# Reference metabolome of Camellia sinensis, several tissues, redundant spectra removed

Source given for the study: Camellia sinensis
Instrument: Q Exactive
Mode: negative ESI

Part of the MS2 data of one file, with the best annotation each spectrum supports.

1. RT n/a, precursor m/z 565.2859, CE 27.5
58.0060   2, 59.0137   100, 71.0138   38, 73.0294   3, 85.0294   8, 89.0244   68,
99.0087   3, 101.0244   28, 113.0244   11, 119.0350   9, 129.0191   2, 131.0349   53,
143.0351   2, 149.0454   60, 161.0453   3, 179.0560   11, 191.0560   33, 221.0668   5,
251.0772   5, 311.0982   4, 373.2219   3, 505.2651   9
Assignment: The ion is C26H45O13-.
Fragment ions: 59.0137 C2H3O2-; 71.0138 C3H3O2-; 85.0294 C4H5O2-; 89.0244 C3H5O3-; 101.0244 C4H5O3-; 113.0244 C5H5O3-; 119.0350 C4H7O4-; 131.0349 C5H7O4-; 149.0454 C5H9O5-; 179.0560 C6H11O6-; 191.0560 C7H11O6-; 221.0668 C8H13O7-; 251.0772 C9H15O8-; 311.0982 C11H19O10-; 505.2651 C24H41O11- (loss of C2H4O2)

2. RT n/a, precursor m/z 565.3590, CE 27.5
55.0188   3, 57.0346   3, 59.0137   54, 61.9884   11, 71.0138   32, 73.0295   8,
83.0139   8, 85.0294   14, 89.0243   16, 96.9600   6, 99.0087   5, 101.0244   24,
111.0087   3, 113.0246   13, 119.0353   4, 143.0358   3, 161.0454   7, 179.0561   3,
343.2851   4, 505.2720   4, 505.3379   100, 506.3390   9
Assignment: The ion is C28H53O11-. Likely class: Fatty Acyls.
Fragment ions: 59.0137 C2H3O2-; 71.0138 C3H3O2-; 73.0295 C3H5O2-; 83.0139 C4H3O2-; 85.0294 C4H5O2-; 89.0243 C3H5O3-; 99.0087 C4H3O3-; 101.0244 C4H5O3-; 113.0246 C5H5O3-; 119.0353 C4H7O4-; 161.0454 C6H9O5-; 343.2851 C20H39O4-; 505.3379 C26H49O9- (loss of C2H4O2)

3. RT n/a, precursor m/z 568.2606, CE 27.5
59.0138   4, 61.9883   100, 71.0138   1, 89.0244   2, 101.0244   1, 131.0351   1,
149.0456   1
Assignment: Formula only (level 4): ion C24H42NO14-; adduct uncertain.
Fragment ions: 59.0138 C2H3O2-

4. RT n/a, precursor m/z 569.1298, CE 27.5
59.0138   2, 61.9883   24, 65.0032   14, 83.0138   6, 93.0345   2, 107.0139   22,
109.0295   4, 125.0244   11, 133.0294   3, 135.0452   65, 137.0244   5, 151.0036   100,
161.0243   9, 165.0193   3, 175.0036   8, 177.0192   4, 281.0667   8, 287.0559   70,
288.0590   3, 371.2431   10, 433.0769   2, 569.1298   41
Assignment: The ion is C28H25O13-. Likely class: Flavonoids.
Fragment ions: 65.0032 C4HO-; 83.0138 C4H3O2-; 109.0295 C6H5O2-; 125.0244 C6H5O3-; 135.0452 C8H7O2-; 137.0244 C7H5O3-; 161.0243 C9H5O3-; 177.0192 C9H5O4-; 281.0667 C13H13O7-; 287.0559 C15H11O6-; 569.1298 precursor

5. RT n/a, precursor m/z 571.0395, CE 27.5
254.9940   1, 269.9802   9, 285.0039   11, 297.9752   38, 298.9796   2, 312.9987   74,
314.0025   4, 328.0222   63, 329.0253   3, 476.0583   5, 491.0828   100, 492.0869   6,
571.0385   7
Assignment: C22H19O16S-; most likely C22H20O16S as [M-H]-. No structure assigned. Likely class: Tannins.
Fragment ions: 491.0828 C22H19O13- (loss of SO3); 571.0385 precursor
Possible structures for C22H20O16S [M-H]- (probability): COc1c(OC2OC(CO)C(O)C(O)C2O)cc2c(=O)oc3c(OC)c(OS(=O)(=O)O)cc4c(=O)oc1c2c34 (in silico) 8%; COc1c(OC2OC(OC)C(O)C(O)C2O)cc2c(=O)oc3c(OC)c(OS(=O)(=O)O)cc4c(=O)oc1c2c34 (in silico) 3%; not listed 89%

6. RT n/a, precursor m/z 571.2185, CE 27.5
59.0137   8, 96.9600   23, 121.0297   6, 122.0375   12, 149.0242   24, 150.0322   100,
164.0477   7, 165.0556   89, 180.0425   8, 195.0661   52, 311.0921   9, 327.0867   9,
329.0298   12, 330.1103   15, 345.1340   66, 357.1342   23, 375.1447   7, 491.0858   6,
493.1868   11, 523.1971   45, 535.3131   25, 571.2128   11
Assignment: C30H35O11-; most likely C30H36O11 as [M-H]-. No structure assigned.
Fragment ions: 59.0137 C2H3O2-; 121.0297 C7H5O2-; 122.0375 C7H6O2-•; 149.0242 C8H5O3-; 150.0322 C8H6O3-•; 165.0556 C9H9O3-; 195.0661 C10H11O4-; 311.0921 C18H15O5-; 329.0298 C16H9O8-; 345.1340 C19H21O6-; 357.1342 C20H21O6-; 375.1447 C20H23O7-; 493.1868 C28H29O8- (loss of C2H6O3); 523.1971 C29H31O9- (loss of CH4O2)

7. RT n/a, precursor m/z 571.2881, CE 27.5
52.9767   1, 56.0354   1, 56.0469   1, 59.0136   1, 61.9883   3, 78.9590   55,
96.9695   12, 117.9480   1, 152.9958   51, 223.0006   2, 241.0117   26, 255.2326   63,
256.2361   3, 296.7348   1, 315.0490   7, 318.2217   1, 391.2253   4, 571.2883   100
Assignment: lysophosphatidylinositol; LPI 16:0; C25H49O12P; [M-H]-.
Fragment ions: 78.9590 O3P-; 96.9695 H2O4P-; 152.9958 C3H6O5P-; 241.0117 C6H10O8P-; 255.2326 C16H31O2-; 315.0490 C9H16O10P-; 391.2253 C19H36O6P-; 571.2883 precursor

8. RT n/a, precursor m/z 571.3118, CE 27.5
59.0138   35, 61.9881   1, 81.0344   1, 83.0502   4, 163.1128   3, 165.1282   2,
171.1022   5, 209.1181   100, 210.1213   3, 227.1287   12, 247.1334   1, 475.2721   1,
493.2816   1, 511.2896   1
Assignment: The ion is C29H47O11-.
Fragment ions: 59.0138 C2H3O2-; 171.1022 C9H15O3-; 209.1181 C12H17O3-; 227.1287 C12H19O4-
